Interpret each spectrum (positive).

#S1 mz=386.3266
355.2843 = 15.1 "C21H39O4+ loss of CH5N"
351.2895 = 5.6 "C22H39O3+ loss of H2O + NH3"
337.2737 = 9.1 "C21H37O3+ loss of CH7NO"
319.2633 = 100.0 "C21H35O2+ loss of CH9NO2"
301.2526 = 15.2 "C21H33O+ loss of CH11NO3"
219.1744 = 7.6
207.1744 = 5.1 "C14H23O+"
193.1587 = 21.5 "C13H21O+"
189.1639 = 6.2 "C14H21+"
179.1430 = 7.2 "C12H19O+"
163.1481 = 14.4 "C12H19+"
151.1118 = 5.2 "C10H15O+"
149.1325 = 9.3 "C11H17+"
141.0910 = 6.2 "C8H13O2+"
139.1117 = 6.0 "C9H15O+"
137.1324 = 5.7 "C10H17+"
137.0961 = 17.1
135.1168 = 9.1 "C10H15+"
123.1168 = 13.7
121.1012 = 13.9
111.1168 = 7.2 "C8H15+"
111.0805 = 24.6 "C7H11O+"
109.1012 = 51.6 "C8H13+"
107.0855 = 8.8 "C8H11+"
97.1012 = 8.6 "C7H13+"
95.0855 = 20.2 "C7H11+"
83.0857 = 8.5 "C6H11+"
81.0700 = 9.6 "C6H9+"
Best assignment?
Composition C22H44NO4+; not identified further. (p = 1.00). RT 11.0 min.

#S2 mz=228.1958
228.1960 = 11.3 "C13H26NO2+ (precursor)"
211.1690 = 7.6 "C13H23O2+ loss of NH3"
193.1588 = 26.9 "C13H21O+ loss of H2O + NH3"
175.1482 = 68.8 "C13H19+ loss of 2 H2O + NH3"
151.1480 = 10.2 "C11H19+ loss of C2H7NO2"
149.1325 = 7.2 "C11H17+ loss of C2H9NO2"
147.1167 = 12.9 "C11H15+ loss of C2H11NO2"
137.0960 = 8.4
135.1169 = 6.1 "C10H15+ loss of C3H11NO2"
133.1012 = 24.0
123.1167 = 8.2
123.0804 = 4.5
121.1012 = 5.9
119.0855 = 18.7 "C9H11+"
111.0804 = 12.1 "C7H11O+"
109.1012 = 62.1 "C8H13+"
107.0856 = 7.7 "C8H11+"
105.0702 = 6.7 "C8H9+"
99.0805 = 4.2 "C6H11O+"
97.1012 = 26.8 "C7H13+"
97.0648 = 8.1 "C6H9O+"
95.0855 = 100.0 "C7H11+"
93.0699 = 13.4 "C7H9+"
91.0542 = 5.4 "C7H7+"
85.0650 = 6.9 "C5H9O+"
83.0856 = 34.6 "C6H11+"
81.0700 = 39.2 "C6H9+"
79.0544 = 4.8 "C6H7+"
Annotation?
Composition C13H26NO2+; not identified further. Likely class: Fatty Acyls. (p = 1.00). RT 11.0 min.

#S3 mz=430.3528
381.2980 = 25.4
363.2879 = 26.1
353.3038 = 20.8 "C22H41O3+ loss of C2H7NO2"
349.2740 = 20.2 "C22H37O3+ loss of C2H11NO2"
345.2789 = 17.3 "C23H37O2+ loss of CH11NO3"
335.2942 = 20.8 "C22H39O2+ loss of C2H9NO3"
331.2633 = 52.5 "C22H35O2+ loss of C2H13NO3"
321.2791 = 22.9 "C21H37O2+"
175.1479 = 16.1 "C13H19+"
163.1482 = 25.2 "C12H19+"
161.1327 = 15.5 "C12H17+"
151.1482 = 40.8 "C11H19+"
149.1327 = 24.0 "C11H17+"
137.1326 = 34.7 "C10H17+"
135.1168 = 31.3 "C10H15+"
133.1013 = 15.3
125.0961 = 16.4 "C8H13O+"
123.1168 = 68.9
123.0805 = 15.2
121.1012 = 32.9
111.1168 = 21.0 "C8H15+"
111.0805 = 15.2 "C7H11O+"
109.1012 = 100.0 "C8H13+"
107.0855 = 29.8 "C8H11+"
97.1012 = 29.1 "C7H13+"
95.0856 = 79.9 "C7H11+"
83.0857 = 30.7 "C6H11+"
81.0700 = 44.9 "C6H9+"
What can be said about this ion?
Ion C24H48NO5+, likely [M+NH4]+ of C24H44O5; structure open. (p = 0.98). RT 11.1 min.

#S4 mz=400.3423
369.2999 = 25.6 "C22H41O4+ loss of CH5N"
351.2899 = 10.3 "C22H39O3+ loss of CH7NO"
333.2790 = 100.0 "C22H37O2+ loss of CH9NO2"
315.2680 = 12.4 "C22H35O+ loss of CH11NO3"
305.2840 = 52.7 "C21H37O+ loss of C2H9NO3"
221.1902 = 10.8
207.1745 = 9.4 "C14H23O+"
193.1587 = 13.7 "C13H21O+"
179.1431 = 14.8 "C12H19O+"
163.1481 = 16.1 "C12H19+"
155.1067 = 38.9 "C9H15O2+"
151.1119 = 10.2 "C10H15O+"
149.1325 = 10.5 "C11H17+"
137.1324 = 9.4 "C10H17+"
137.0961 = 30.6
135.1168 = 13.6 "C10H15+"
125.1325 = 14.8 "C9H17+"
123.1168 = 46.2
121.1012 = 21.8
111.1169 = 27.1 "C8H15+"
111.0804 = 21.3 "C7H11O+"
109.1012 = 44.8 "C8H13+"
107.0855 = 10.1 "C8H11+"
97.1012 = 26.7 "C7H13+"
95.0855 = 30.7 "C7H11+"
85.1013 = 10.7 "C6H13+"
83.0856 = 24.1 "C6H11+"
81.0700 = 13.2 "C6H9+"
Annotation?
Composition C23H46NO4+; not identified further. (p = 1.00). RT 11.1 min.

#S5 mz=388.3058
261.2426 = 39.7 "C15H33O3+"
199.0965 = 1.8
167.0704 = 1.7
155.1792 = 1.1
155.0707 = 4.7 "C8H11O3+"
149.1330 = 1.2
139.0752 = 2.2
133.1011 = 1.1
127.0757 = 1.9
123.1170 = 1.7
123.0804 = 1.5
111.0441 = 100.0 "C6H7O2+"
109.1015 = 2.3
109.0648 = 1.9
107.0703 = 88.0 "C4H11O3+"
99.1170 = 1.5
97.1012 = 1.9
97.0649 = 1.1
95.0856 = 2.9
89.0598 = 45.5
85.1013 = 9.7 "C6H13+"
83.0859 = 1.9
81.0700 = 2.9
Best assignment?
Composition C21H42NO5+; not identified further. (p = 0.96). RT 11.2 min.

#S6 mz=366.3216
349.2952 = 26.4 "C19H41O5+ loss of NH3"
302.2697 = 2.1
243.2312 = 4.2
195.1228 = 48.1 "C8H19O5+"
177.1122 = 9.7
165.1122 = 2.4
163.0964 = 4.8 "C7H15O4+"
151.0969 = 6.6 "C6H15O4+"
147.1017 = 11.2 "C7H15O3+"
133.0860 = 39.4
131.0707 = 1.5
130.0863 = 2.2
123.1167 = 1.4
121.1017 = 1.5
117.0547 = 2.4
109.1013 = 2.9
107.0855 = 2.1
107.0705 = 6.4 "C4H11O3+"
103.0755 = 12.4 "C5H11O2+"
99.1167 = 2.8
97.1013 = 3.5
95.0859 = 1.9
89.0598 = 100.0
87.0442 = 12.4 "C4H7O2+"
86.0602 = 2.4
85.1013 = 22.3 "C6H13+"
83.0856 = 3.0
77.0602 = 1.6
Annotation?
Ion C19H44NO5+, likely [M+NH4]+ of C19H40O5; structure open. Likely class: Organooxygen compounds. (p = 0.96). RT 11.2 min.
Candidates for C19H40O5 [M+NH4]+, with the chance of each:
- 2-[2-[2-(2-undecoxyethoxy)ethoxy]ethoxy]ethanol, CCCCCCCCCCCOCCOCCOCCOCCO 0.49
- not listed 0.51

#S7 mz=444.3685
395.3136 = 14.6
381.3009 = 12.2 "C23H41O4+ loss of C2H9NO"
377.3033 = 18.7
363.2897 = 21.5 "C23H39O3+ loss of C2H11NO2"
359.2941 = 12.1 "C24H39O2+ loss of CH11NO3"
349.3112 = 15.0
345.2795 = 42.7 "C23H37O2+ loss of C2H13NO3"
335.2939 = 12.3 "C22H39O2+"
175.1485 = 10.7 "C13H19+"
161.1326 = 13.9 "C12H17+"
151.1483 = 13.4 "C11H19+"
149.1324 = 17.0 "C11H17+"
147.1167 = 14.1 "C11H15+"
137.1324 = 21.0 "C10H17+"
137.0958 = 9.9
135.1169 = 18.3 "C10H15+"
133.1009 = 10.8
125.0961 = 10.3 "C8H13O+"
123.1169 = 43.2
121.1012 = 15.9
119.0855 = 10.2 "C9H11+"
111.1169 = 16.8 "C8H15+"
109.1012 = 100.0 "C8H13+"
107.0857 = 18.2 "C8H11+"
97.1011 = 13.6 "C7H13+"
95.0856 = 53.0 "C7H11+"
83.0857 = 20.3 "C6H11+"
81.0700 = 32.7 "C6H9+"
Identity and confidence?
Ion C25H50NO5+, likely [M+NH4]+ of C25H46O5; structure open. Likely class: Fatty Acyls. (p = 0.97). RT 11.2 min.

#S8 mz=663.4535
663.4523 = 8.8 "C42H64O4P+ (precursor)"
641.6992 = 1.3
607.3914 = 32.0 "C38H56O4P+ loss of C4H8"
551.3284 = 54.0 "C34H48O4P+"
495.2660 = 100.0 "C30H40O4P+"
439.2031 = 58.1 "C26H32O4P+"
383.1405 = 32.3 "C22H24O4P+"
355.8022 = 1.3
327.0780 = 18.0
283.0923 = 1.3
251.0461 = 1.3
151.0988 = 1.2
137.0966 = 2.4
126.0628 = 1.0
123.0805 = 3.1
121.1006 = 1.5
119.0854 = 2.1
111.0804 = 2.2
109.1012 = 2.9
99.0442 = 1.6
97.0645 = 1.4
95.0856 = 3.0
93.0702 = 1.9
91.8645 = 1.8
85.0761 = 2.2
83.0492 = 1.3
Annotation?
Tris(2,4-di-tert-butylphenyl)phosphate, C42H63O4P, [M+H]+, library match (level 2). SMILES CC(C)(C)c1ccc(OP(=O)(Oc2ccc(C(C)(C)C)cc2C(C)(C)C)Oc2ccc(C(C)(C)C)cc2C(C)(C)C)c(C(C)(C)C)c1. Belongs to Organic acids and derivatives > Organic phosphoric acids and derivatives. RT 11.3 min.

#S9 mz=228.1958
228.1963 = 13.1 "C13H26NO2+ (precursor)"
211.1698 = 8.3 "C13H23O2+ loss of NH3"
193.1587 = 26.2 "C13H21O+ loss of H2O + NH3"
187.0983 = 5.6
175.1483 = 70.1 "C13H19+ loss of 2 H2O + NH3"
151.1480 = 10.4 "C11H19+ loss of C2H7NO2"
149.1326 = 6.6 "C11H17+ loss of C2H9NO2"
147.1169 = 13.0 "C11H15+ loss of C2H11NO2"
137.0958 = 9.9
135.1170 = 7.1 "C10H15+ loss of C3H11NO2"
133.1012 = 22.1
123.1169 = 8.6
121.1012 = 6.0
119.0857 = 17.2 "C9H11+"
111.1172 = 4.2 "C8H15+"
111.0806 = 9.0 "C7H11O+"
109.1013 = 65.8 "C8H13+"
107.0857 = 7.6 "C8H11+"
105.0700 = 8.2 "C8H9+"
97.1013 = 29.1 "C7H13+"
97.0649 = 9.6 "C6H9O+"
95.0856 = 100.0 "C7H11+"
93.0700 = 12.4 "C7H9+"
91.0543 = 6.0 "C7H7+"
85.0649 = 6.1 "C5H9O+"
83.0857 = 39.3 "C6H11+"
81.0701 = 41.6 "C6H9+"
79.0543 = 5.3 "C6H7+"
What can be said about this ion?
Composition C13H26NO2+; not identified further. (p = 1.00). RT 11.3 min.

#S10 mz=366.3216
349.2950 = 35.5 "C19H41O5+ loss of NH3"
305.2661 = 1.6
243.2323 = 3.0
199.2046 = 1.1
195.1228 = 54.5 "C8H19O5+"
177.1127 = 9.1
155.1798 = 1.5
151.0963 = 7.5 "C6H15O4+"
133.0860 = 46.0
130.0864 = 1.6
121.1008 = 1.3
109.1014 = 1.7
107.0703 = 9.1 "C4H11O3+"
99.1166 = 1.5
97.1013 = 3.2
97.0650 = 1.2
95.0857 = 1.5
89.0598 = 100.0
87.0442 = 2.0
85.1013 = 18.1 "C6H13+"
83.0857 = 1.4
Best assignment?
Ion C19H44NO5+, likely [M+NH4]+ of C19H40O5; structure open. Likely class: Organooxygen compounds. (p = 0.99). RT 11.3 min.
Candidates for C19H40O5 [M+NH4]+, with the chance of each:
- 2-[2-[2-(2-undecoxyethoxy)ethoxy]ethoxy]ethanol, CCCCCCCCCCCOCCOCCOCCOCCO 0.49
- not listed 0.51

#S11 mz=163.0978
163.0979 = 75.1 "C8H11N4+ (precursor)"
146.0714 = 1.2
140.0818 = 15.1
136.0870 = 41.5 "C7H10N3+ loss of HCN"
123.0791 = 22.5
122.0713 = 100.0 "C6H8N3+ loss of C2H3N"
121.0760 = 2.8
120.0557 = 2.3
107.0855 = 1.1
105.0448 = 1.0
98.0714 = 1.9
97.0761 = 11.2 "C5H9N2+ loss of C3H2N2"
95.0604 = 10.3 "C5H7N2+ loss of C3H4N2"
82.0527 = 22.7
81.0449 = 30.3 "C4H5N2+ loss of C4H6N2"
79.0292 = 1.6
Best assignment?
Composition C8H11N4+; not identified further. (p = 1.00). RT 11.3 min.

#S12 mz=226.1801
226.1801 = 32.2 "C13H24NO2+ (precursor)"
209.1535 = 25.1 "C13H21O2+ loss of NH3"
191.1429 = 24.8 "C13H19O+ loss of H2O + NH3"
180.1745 = 10.3 "C12H22N+ loss of CH2O2"
173.1324 = 100.0 "C13H17+ loss of 2 H2O + NH3"
163.1480 = 31.3 "C12H19+ loss of CH5NO2"
149.1324 = 25.9 "C11H17+ loss of C2H7NO2"
147.1167 = 21.2 "C11H15+ loss of C2H9NO2"
145.1011 = 12.7 "C11H13+ loss of C2H11NO2"
135.1166 = 8.1 "C10H15+ loss of C3H9NO2"
133.1010 = 6.1
131.0855 = 52.9 "C10H11+ loss of C3H13NO2"
121.1011 = 26.1
117.0697 = 9.5 "C9H9+"
111.0804 = 12.5 "C7H11O+"
109.1011 = 13.9 "C8H13+"
109.0648 = 8.5
107.0855 = 63.8 "C8H11+"
105.0699 = 11.5 "C8H9+"
97.1011 = 7.9 "C7H13+"
97.0648 = 14.8 "C6H9O+"
95.0855 = 88.1 "C7H11+"
93.0699 = 43.0 "C7H9+"
91.0542 = 16.4 "C7H7+"
83.0856 = 18.4 "C6H11+"
83.0492 = 6.1 "C5H7O+"
81.0700 = 98.4 "C6H9+"
79.0544 = 24.6 "C6H7+"
Which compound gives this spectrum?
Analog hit: Brassylic acid | O=C(O)CCCCCCCCCCCC(=O)O | [M+H-H2O]+ | delta -0.9840 | +HN -O. (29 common, 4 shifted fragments) Ion formula C13H24NO2+. Suggests O replaced by NH (such as acid to amide). The formula is firmer than the structure. RT 11.4 min.

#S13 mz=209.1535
209.1537 = 71.2 "C13H21O2+ (precursor)"
191.1428 = 26.3 "C13H19O+ loss of H2O"
174.1367 = 12.4
173.1325 = 49.1 "C13H17+ loss of 2 H2O"
166.1225 = 21.7
163.1481 = 15.3 "C12H19+ loss of CH2O2"
163.1119 = 15.4 "C11H15O+ loss of C2H6O"
163.0977 = 21.8
149.1324 = 28.9 "C11H17+ loss of C2H4O2"
149.0963 = 36.7 "C10H13O+ loss of C3H8O"
147.1168 = 14.9 "C11H15+ loss of C2H6O2"
135.1167 = 25.5 "C10H15+ loss of C3H6O2"
135.0808 = 15.0 "C9H11O+ loss of C4H10O"
133.1009 = 16.2
131.0856 = 31.9 "C10H11+ loss of C3H10O2"
121.1011 = 33.3
114.0916 = 34.7
111.0806 = 15.5 "C7H11O+ loss of C6H10O"
109.1008 = 23.4 "C8H13+"
107.0855 = 47.6 "C8H11+"
97.0649 = 23.8 "C6H9O+"
95.0855 = 100.0 "C7H11+"
94.0778 = 13.9
93.0699 = 36.4 "C7H9+"
91.0542 = 13.9 "C7H7+"
83.0857 = 13.1 "C6H11+"
81.0700 = 87.5 "C6H9+"
79.0544 = 19.1 "C6H7+"
Annotation?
Composition C13H21O2+; not identified further. (p = 1.00) May be an in-source fragment of S12. RT 11.4 min.

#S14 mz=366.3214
349.2949 = 31.7 "C19H41O5+ loss of NH3"
334.3112 = 4.1
243.2313 = 4.3
195.1227 = 53.7 "C8H19O5+"
177.1123 = 10.5
168.8775 = 1.0
155.1804 = 1.5
151.0963 = 7.3 "C6H15O4+"
142.1593 = 2.2
133.0859 = 45.9
130.0867 = 1.3
123.0797 = 1.1
121.1012 = 1.3
117.0913 = 1.5
107.0703 = 8.3 "C4H11O3+"
99.1167 = 1.7
97.1012 = 1.8
95.0855 = 1.3
89.0597 = 100.0
87.0442 = 2.0
85.1013 = 15.6 "C6H13+"
83.0857 = 1.5
Identity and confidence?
Ion C19H44NO5+, likely [M+NH4]+ of C19H40O5; structure open. (p = 0.99). RT 11.4 min.
Candidates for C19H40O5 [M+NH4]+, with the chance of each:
- 2-[2-[2-(2-undecoxyethoxy)ethoxy]ethoxy]ethanol, CCCCCCCCCCCOCCOCCOCCOCCO 0.49
- not listed 0.51

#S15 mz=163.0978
163.0978 = 77.9 "C8H11N4+ (precursor)"
140.0818 = 14.7
136.0869 = 41.9 "C7H10N3+ loss of HCN"
123.0790 = 20.9
122.0713 = 100.0 "C6H8N3+ loss of C2H3N"
121.1012 = 2.6
121.0760 = 3.1
120.0556 = 2.3
107.0854 = 2.8
105.0449 = 1.0
98.0714 = 2.0
97.0761 = 11.7 "C5H9N2+ loss of C3H2N2"
95.0858 = 1.5
95.0603 = 9.3 "C5H7N2+ loss of C3H4N2"
93.0699 = 2.0
82.0527 = 22.9
81.0699 = 2.4
81.0449 = 26.6 "C4H5N2+ loss of C4H6N2"
79.0544 = 1.0
79.0293 = 2.1
What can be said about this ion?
Composition C8H11N4+; not identified further. (p = 1.00). RT 11.4 min.

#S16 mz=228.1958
228.1964 = 13.1 "C13H26NO2+ (precursor)"
211.1691 = 9.0 "C13H23O2+ loss of NH3"
193.1587 = 29.3 "C13H21O+ loss of H2O + NH3"
175.1481 = 70.8 "C13H19+ loss of 2 H2O + NH3"
163.9649 = 4.5
151.1481 = 11.1 "C11H19+ loss of C2H7NO2"
149.1327 = 6.3 "C11H17+ loss of C2H9NO2"
147.1168 = 13.4 "C11H15+ loss of C2H11NO2"
137.0961 = 8.6
135.1168 = 5.6 "C10H15+ loss of C3H11NO2"
133.1011 = 21.2
123.1167 = 7.4
123.0805 = 5.3
121.1011 = 5.8
119.0855 = 18.5 "C9H11+"
111.0804 = 12.9 "C7H11O+"
109.1012 = 63.2 "C8H13+"
107.0855 = 8.2 "C8H11+"
105.0699 = 8.1 "C8H9+"
97.1012 = 28.8 "C7H13+"
97.0648 = 8.7 "C6H9O+"
95.0855 = 100.0 "C7H11+"
93.0699 = 12.1 "C7H9+"
91.0542 = 5.5 "C7H7+"
85.0649 = 5.9 "C5H9O+"
83.0856 = 36.4 "C6H11+"
81.0700 = 37.3 "C6H9+"
79.0543 = 4.7 "C6H7+"
Identity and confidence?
Composition C13H26NO2+; not identified further. Likely class: Fatty Acyls. May be an in-source fragment. (p = 1.00). RT 11.5 min.

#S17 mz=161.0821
161.0822 = 74.0 "C8H9N4+ (precursor)"
139.0693 = 2.2
138.0661 = 22.7
134.0714 = 8.4 "C7H8N3+ loss of HCN"
133.1011 = 1.1
121.0635 = 48.9 "C6H7N3+•"
120.0556 = 100.0 "C6H6N3+ loss of C2H3N"
119.0853 = 1.3
119.0603 = 2.0
111.0553 = 1.2
108.0556 = 1.2
107.0604 = 2.9
105.0698 = 1.2
96.0442 = 1.3
95.0605 = 1.4
93.0447 = 16.3 "C5H5N2+ loss of C3H4N2"
81.0449 = 1.2
79.0292 = 14.1 "C4H3N2+ loss of C4H6N2"
What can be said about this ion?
Composition C8H9N4+; not identified further. (p = 1.00). RT 11.5 min.

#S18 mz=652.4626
652.4623 = 13.3 "C33H66NO11+ (precursor)"
349.2950 = 32.3 "C19H41O5+"
228.1963 = 9.4 "C13H26NO2+"
195.1223 = 12.0 "C8H19O5+"
157.0861 = 15.3 "C8H13O3+"
143.0706 = 10.8 "C7H11O3+"
137.0962 = 11.0
125.0964 = 9.2 "C8H13O+"
123.1169 = 12.3
123.0806 = 14.7
113.0595 = 33.8 "C6H9O2+"
111.0805 = 70.1 "C7H11O+"
109.1012 = 18.6 "C8H13+"
107.0855 = 11.7 "C8H11+"
101.0600 = 19.7 "C5H9O2+"
99.0441 = 97.3 "C5H7O2+"
97.0648 = 39.2 "C6H9O+"
95.0855 = 60.6 "C7H11+"
95.0493 = 11.0 "C6H7O+"
93.0699 = 17.6 "C7H9+"
89.0597 = 28.7 "C4H9O2+"
87.0441 = 100.0 "C4H7O2+"
85.1011 = 9.5 "C6H13+"
85.0649 = 27.4 "C5H9O+"
83.0856 = 9.6 "C6H11+"
83.0493 = 22.6 "C5H7O+"
81.0699 = 12.7 "C6H9+"
79.0544 = 9.1 "C6H7+"
What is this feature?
Composition C33H66NO11+; not identified further. Another ion of the same compound would help confirm this. (p = 0.98). RT 11.5 min.

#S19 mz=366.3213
349.2949 = 35.3 "C19H41O5+ loss of NH3"
243.2320 = 2.8
195.1226 = 53.7 "C8H19O5+"
177.1123 = 10.7
155.1792 = 1.8
151.0964 = 8.3 "C6H15O4+"
133.0859 = 45.0
130.0865 = 1.8
111.1170 = 1.2
110.0714 = 1.4
107.0703 = 8.1 "C4H11O3+"
99.1169 = 2.4
97.1010 = 3.1
89.0597 = 100.0
87.0440 = 1.8
85.1012 = 17.7 "C6H13+"
83.0855 = 2.0
Identity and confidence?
Ion C19H44NO5+, likely [M+NH4]+ of C19H40O5; structure open. Likely class: Organooxygen compounds. (p = 0.99). RT 11.5 min.
Candidates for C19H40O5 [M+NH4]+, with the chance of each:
- 2-[2-[2-(2-undecoxyethoxy)ethoxy]ethoxy]ethanol, CCCCCCCCCCCOCCOCCOCCOCCO 0.49
- not listed 0.51

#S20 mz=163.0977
163.0978 = 73.2 "C8H11N4+ (precursor)"
140.0818 = 14.6
136.0869 = 38.9 "C7H10N3+ loss of HCN"
123.0790 = 20.5
122.0713 = 100.0 "C6H8N3+ loss of C2H3N"
121.0759 = 3.5
121.0646 = 1.1
120.0556 = 2.1
105.0447 = 1.1
98.0712 = 1.8
97.0760 = 11.1 "C5H9N2+ loss of C3H2N2"
95.0604 = 10.8 "C5H7N2+ loss of C3H4N2"
83.0603 = 1.1
82.0527 = 24.2
81.0449 = 30.6 "C4H5N2+ loss of C4H6N2"
79.0292 = 1.9
Which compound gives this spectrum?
Composition C8H11N4+; not identified further. (p = 1.00). RT 11.5 min.

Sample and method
Source given for the study: environmental samples
MS platform: Q Exactive
This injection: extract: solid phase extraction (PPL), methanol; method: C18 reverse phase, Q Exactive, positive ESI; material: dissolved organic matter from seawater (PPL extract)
Project: Lab ETNP 2017 and 2018
